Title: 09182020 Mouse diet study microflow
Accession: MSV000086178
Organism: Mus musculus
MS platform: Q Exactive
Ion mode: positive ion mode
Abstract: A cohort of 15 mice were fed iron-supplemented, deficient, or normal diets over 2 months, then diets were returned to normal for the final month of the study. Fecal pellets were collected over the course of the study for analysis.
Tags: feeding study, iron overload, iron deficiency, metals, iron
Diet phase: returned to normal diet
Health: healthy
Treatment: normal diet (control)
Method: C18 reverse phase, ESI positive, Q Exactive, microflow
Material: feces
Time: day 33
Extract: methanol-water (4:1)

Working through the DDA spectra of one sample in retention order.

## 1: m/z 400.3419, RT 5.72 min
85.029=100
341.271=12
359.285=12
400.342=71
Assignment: acylcarnitine; CAR 16:0; C23H45NO4; [M+H]+.
Peak assignments: 85.029 = C4H5O2+ | 400.342 = C23H46NO4+ (precursor)

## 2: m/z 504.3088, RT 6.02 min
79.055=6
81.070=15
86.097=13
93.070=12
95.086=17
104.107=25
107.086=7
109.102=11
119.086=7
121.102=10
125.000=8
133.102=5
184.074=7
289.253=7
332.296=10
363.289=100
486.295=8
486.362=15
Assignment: The ion is C25H47NO7P+. Class: Glycerophospholipids. Estimated probability 0.99.
Peak assignments: 79.055 = C6H7+ | 81.070 = C6H9+ | 86.097 = C5H12N+ | 93.070 = C7H9+ | 95.086 = C7H11+ | 104.107 = C5H14NO+ | 107.086 = C8H11+ | 109.102 = C8H13+ | 119.086 = C9H11+ | 125.000 = C2H6O4P+ | 133.102 = C10H13+ | 184.074 = C5H15NO4P+ | 289.253 = C20H33O+ | 332.296 = C22H38NO+ | 363.289 = C23H39O3+

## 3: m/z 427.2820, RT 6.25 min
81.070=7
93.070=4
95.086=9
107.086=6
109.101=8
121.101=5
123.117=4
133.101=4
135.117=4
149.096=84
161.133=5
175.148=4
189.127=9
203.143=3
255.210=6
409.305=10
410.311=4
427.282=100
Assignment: methyl (3alpha)-3-hydroxy-12-oxocholan-24-oate, COC(=O)CCC(C)C1CCC2C3CCC4CC(O)CCC4(C)C3CC(=O)C12C or a close isomer (C25H40O4, [M+Na]+). Class: Steroids and steroid derivatives. Another ion of the same compound would help confirm this. Estimated probability 0.91.
Peak assignments: 81.070 = C6H9+ | 93.070 = C7H9+ | 95.086 = C7H11+ | 107.086 = C8H11+ | 109.101 = C8H13+ | 123.117 = C9H15+ | 133.101 = C10H13+ | 135.117 = C10H15+ | 149.096 = C10H13O+ | 161.133 = C12H17+ | 175.148 = C13H19+ | 189.127 = C13H17O+ | 203.143 = C14H19O+ | 255.210 = C19H27+ | 427.282 = C25H40NaO4+ (precursor)

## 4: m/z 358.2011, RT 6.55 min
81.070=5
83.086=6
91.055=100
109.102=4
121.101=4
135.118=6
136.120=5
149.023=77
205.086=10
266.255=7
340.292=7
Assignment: The ion is C21H28NO4+. Class: Benzene and substituted derivatives. Estimated probability 1.00.
Peak assignments: 81.070 = C6H9+ | 83.086 = C6H11+ | 91.055 = C7H7+ | 109.102 = C8H13+ | 135.118 = C10H15+ | 149.023 = C8H5O3+ | 205.086 = C12H13O3+

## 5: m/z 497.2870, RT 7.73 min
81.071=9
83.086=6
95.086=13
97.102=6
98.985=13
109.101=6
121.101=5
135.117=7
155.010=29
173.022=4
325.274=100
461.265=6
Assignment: C23H46O9P+; most likely C23H45O9P as [M+H]+. No structure assigned. Class: Glycerophospholipids. Estimated probability 0.97.
Peak assignments: 81.071 = C6H9+ | 83.086 = C6H11+ | 95.086 = C7H11+ | 97.102 = C7H13+ | 98.985 = H4O4P+ | 109.101 = C8H13+ | 135.117 = C10H15+ | 155.010 = C3H8O5P+ | 173.022 = C3H10O6P+ | 325.274 = C20H37O3+

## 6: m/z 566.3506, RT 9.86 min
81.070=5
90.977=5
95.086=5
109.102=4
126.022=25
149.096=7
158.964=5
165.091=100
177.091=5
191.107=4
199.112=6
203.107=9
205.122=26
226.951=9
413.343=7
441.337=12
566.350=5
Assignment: Ion formula probably C31H52NO6S+. Estimated probability 0.80.
Peak assignments: 81.070 = C6H9+ | 95.086 = C7H11+ | 109.102 = C8H13+ | 126.022 = C2H8NO3S+ | 149.096 = C10H13O+ | 165.091 = C10H13O2+ | 177.091 = C11H13O2+ | 191.107 = C12H15O2+ | 199.112 = C14H15O+ | 203.107 = C13H15O2+ | 205.122 = C13H17O2+ | 413.343 = C28H45O2+ | 441.337 = C29H45O3+ | 566.350 = C31H52NO6S+ (precursor)
